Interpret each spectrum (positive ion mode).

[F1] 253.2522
strong (>30%): 71.0862 [C5H11+] 57.0707 [C4H9+] 141.1274 [C9H17O+] 81.0705 [C6H9+] 123.1170 [C9H15+] 67.0550 [C5H7+] 95.0860 [C7H11+]
medium (5-30%): 109.1015 [C8H13+] 253.2525 [precursor] 97.1017 [C7H13+] 69.0705 [C5H9+] 83.0861 [C6H11+] 73.0654 [C4H9O+] 55.0550 [C4H7+] 235.2408 111.1173 [C8H15+] 137.1323 [C10H17+] 169.1590 [C11H21O+ (loss of C6H12)]
weak (<5%): 125.1323 [C9H17+]
Call: The ion is C17H33O+. Likely class: Fatty Acyls. Confidence 1.00. tR 429 s.

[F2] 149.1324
strong (>30%): 149.1326 [precursor] 93.0703 [C7H9+ (loss of C4H8)] 107.0860 [C8H11+ (loss of C3H6)] 121.0284
medium (5-30%): 121.1014 [C9H13+ (loss of C2H4)] 81.0705 [C6H9+ (loss of C5H8)] 67.9356 126.9722 140.9515 144.9827 79.0547 [C6H7+ (loss of C5H10)] 69.0706 [C5H9+ (loss of C6H8)] 65.0394 [C5H5+ (loss of C6H12)] 91.0552 [C7H7+ (loss of C4H10)] 81.9825
Call: The ion is C11H17+. Confidence 1.00. tR 429 s.

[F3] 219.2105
strong (>30%): 219.2106 [precursor] 135.1169 [C10H15+ (loss of C6H12)] 121.1013 [C9H13+ (loss of C7H14)] 107.0859 [C8H11+] 149.1326 [C11H17+ (loss of C5H10)] 95.0860 [C7H11+] 93.0703 [C7H9+] 81.0705 [C6H9+]
medium (5-30%): 163.1483 [C12H19+ (loss of C4H8)] 109.1015 [C8H13+] 79.0548 [C6H7+] 67.0549 [C5H7+] 123.1170 [C9H15+ (loss of C7H12)] 137.1329 [C10H17+ (loss of C6H10)] 69.0705 [C5H9+] 177.1638 [C13H21+ (loss of C3H6)] 83.0859 [C6H11+] 55.0551 [C4H7+] 150.1354 161.1329 [C12H17+ (loss of C4H10)]
weak (<5%): 134.1642 100.9768 75.9252 82.9456
Call: The ion is C16H27+. Confidence 1.00. tR 433 s.

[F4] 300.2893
strong (>30%): 62.0608 [C2H8NO+]
medium (5-30%): 300.2896 [precursor] 283.2628 [C18H35O2+ (loss of NH3)] 57.0707 [C4H9+] 71.0863 [C5H11+]
weak (<5%): 95.0861 [C7H11+]
Call: Palmitoylethanolamide, C18H37NO2, [M+H]+, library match (level 2). SMILES CCCCCCCCCCCCCCCC(=O)NCCO Shorthand NAE 16:0. Branching and double-bond position are not determined by this spectrum. Compound class: Organic acids and derivatives / Carboximidic acids and derivatives. tR 434 s.

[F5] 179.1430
strong (>30%): 179.1430 [precursor] 81.0706 [C6H9+ (loss of C6H10O)] 95.0859 [C7H11+ (loss of C5H8O)] 161.1328 [C12H17+ (loss of H2O)] 67.0550 [C5H7+]
medium (5-30%): 155.9750 109.1015 [C8H13+ (loss of C4H6O)] 113.9641 119.0858 [C9H11+ (loss of C3H8O)] 133.1013 [C10H13+ (loss of C2H6O)] 105.0704 [C8H9+ (loss of C4H10O)] 135.1170 [C10H15+ (loss of C2H4O)] 119.0494 56.9656 162.1358 134.0124 58.0659 123.1169 [C9H15+ (loss of C3H4O)] 116.0023 93.0703 [C7H9+ (loss of C5H10O)] 161.1446 146.9621 79.0547 [C6H7+] 91.0549 [C7H7+ (loss of C5H12O)] 121.1019 [C9H13+ (loss of C3H6O)] 69.0708 [C5H9+] 90.0190 64.8857 77.0252
weak (<5%): 66.9695
Call: The ion is C12H19O+. Confidence 1.00. tR 447 s.

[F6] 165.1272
strong (>30%): 165.1273 [precursor] 81.0705 [C6H9+ (loss of C5H8O)] 67.0550 [C5H7+ (loss of C6H10O)] 147.1168 [C11H15+ (loss of H2O)] 95.0860 [C7H11+ (loss of C4H6O)] 115.9644
medium (5-30%): 109.1015 [C8H13+ (loss of C3H4O)] 119.0858 [C9H11+ (loss of C2H6O)] 121.1013 [C9H13+ (loss of C2H4O)] 105.0703 [C8H9+ (loss of C3H8O)] 133.9748 116.9723 124.0871 91.0547 [C7H7+ (loss of C4H10O)] 93.0704 [C7H9+ (loss of C4H8O)] 79.0548 [C6H7+ (loss of C5H10O)] 123.1171 [C9H15+ (loss of C2H2O)] 107.0861 [C8H11+ (loss of C3H6O)] 107.0605 148.0866 83.0607 69.0706 [C5H9+ (loss of C6H8O)] 82.0737
weak (<5%): 72.9378 55.0549 [C4H7+] 113.9638 83.0861 [C6H11+ (loss of C5H6O)] 85.0653 [C5H9O+ (loss of C6H8)] 122.1049 108.0890
Call: The ion is C11H17O+. Confidence 1.00. tR 449 s.

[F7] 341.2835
strong (>30%): 341.2835 [precursor] 323.2729 [C24H35+ (loss of H2O)]
medium (5-30%): 109.1015 [C8H13+] 121.1015 [C9H13+] 227.1799 [C17H23+] 213.1632 [C16H21+] 159.1168 [C12H15+] 149.1329 [C11H17+] 147.1168 [C11H15+] 81.0704 [C6H9+] 95.0861 [C7H11+] 161.1328 [C12H17+] 241.1956 [C18H25+] 135.1170 [C10H15+] 119.0860 [C9H11+] 107.0859 [C8H11+] 145.1016 [C11H13+] 324.2797 175.1487 [C13H19+] 187.1483 [C14H19+] 133.1007 [C10H13+] 205.1572 199.1489 [C15H19+] 201.1625 163.1482 [C12H19+] 191.1429 [C13H19O+] 105.0705 [C8H9+] 173.1334 [C13H17+] 185.1325 [C14H17+] 193.9023 123.1165 [C9H15+] 215.1789 [C16H23+] 289.2519 [C20H33O+ (loss of C4H4)]
weak (<5%): 93.0709 [C7H9+] 171.1147 147.1528
Call: The ion is C24H37O+. Likely class: Steroids and steroid derivatives. Confidence 1.00. tR 474 s.

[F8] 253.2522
strong (>30%): 71.0862 [C5H11+] 57.0707 [C4H9+] 141.1274 [C9H17O+] 81.0705 [C6H9+] 123.1171 [C9H15+] 95.0860 [C7H11+] 253.2524 [precursor] 109.1016 [C8H13+] 67.0550 [C5H7+]
medium (5-30%): 97.1017 [C7H13+] 69.0706 [C5H9+] 83.0862 [C6H11+] 235.2415 [C17H31+ (loss of H2O)] 55.0550 [C4H7+] 73.0655 [C4H9O+] 111.1175 [C8H15+] 137.1326 [C10H17+]
weak (<5%): 169.1592 [C11H21O+ (loss of C6H12)]
Call: The ion is C17H33O+. Likely class: Fatty Acyls. Confidence 1.00. tR 487 s.

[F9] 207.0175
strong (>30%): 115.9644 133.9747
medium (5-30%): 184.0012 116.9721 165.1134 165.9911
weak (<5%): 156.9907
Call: Unknown. tR 489 s.

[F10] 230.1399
strong (>30%): 230.1401 [precursor]
medium (5-30%): 148.0871 [C8H10N3+ (loss of C4H6N2)] 124.0872 [C6H10N3+]
weak (<5%): 189.1135 [C10H13N4+ (loss of C2H3N)] 195.0620 162.0398 121.0993
Call: The ion is C12H16N5+. Confidence 1.00. tR 518 s.

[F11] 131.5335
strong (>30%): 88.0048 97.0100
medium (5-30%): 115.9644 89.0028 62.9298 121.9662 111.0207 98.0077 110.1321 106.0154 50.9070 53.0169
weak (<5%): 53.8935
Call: Unassigned. tR 589 s.

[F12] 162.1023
strong (>30%): 162.1026 [precursor]
medium (5-30%): 122.0840 [C7H10N2+•] 122.0713 [C6H8N3+ (loss of C3H4)] 110.0716 [C5H8N3+ (loss of C4H4)]
weak (<5%): 143.1328 135.0923 [C8H11N2+ (loss of HCN)]
Call: Likely formula C9H11N3 ([M+H]+, ion C9H12N3+). Confidence 0.93. tR 704 s.
Possible structures for C9H11N3 [M+H]+ (probability): 12% N-but-3-ynyl-6-methylpyridazin-3-amine, C#CCCNc1ccc(C)nn1 | 5% 2-N-but-3-ynylpyridine-2,3-diamine, C#CCCNc1ncccc1N | 83% other

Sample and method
Source: Rattus norvegicus
Instrument: Q Exactive
Time: time point 1
Strain: Sprague Dawley
Treatment: prebiotic diet (GOS and polydextrose)
Latitude and longitude as deposited: 42.06 N, 87.67 W
Extract: methanol-water methanol-water (1:1)
Material: feces
Method: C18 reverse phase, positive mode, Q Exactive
Data set: ONR Primary - Stool and Plasma
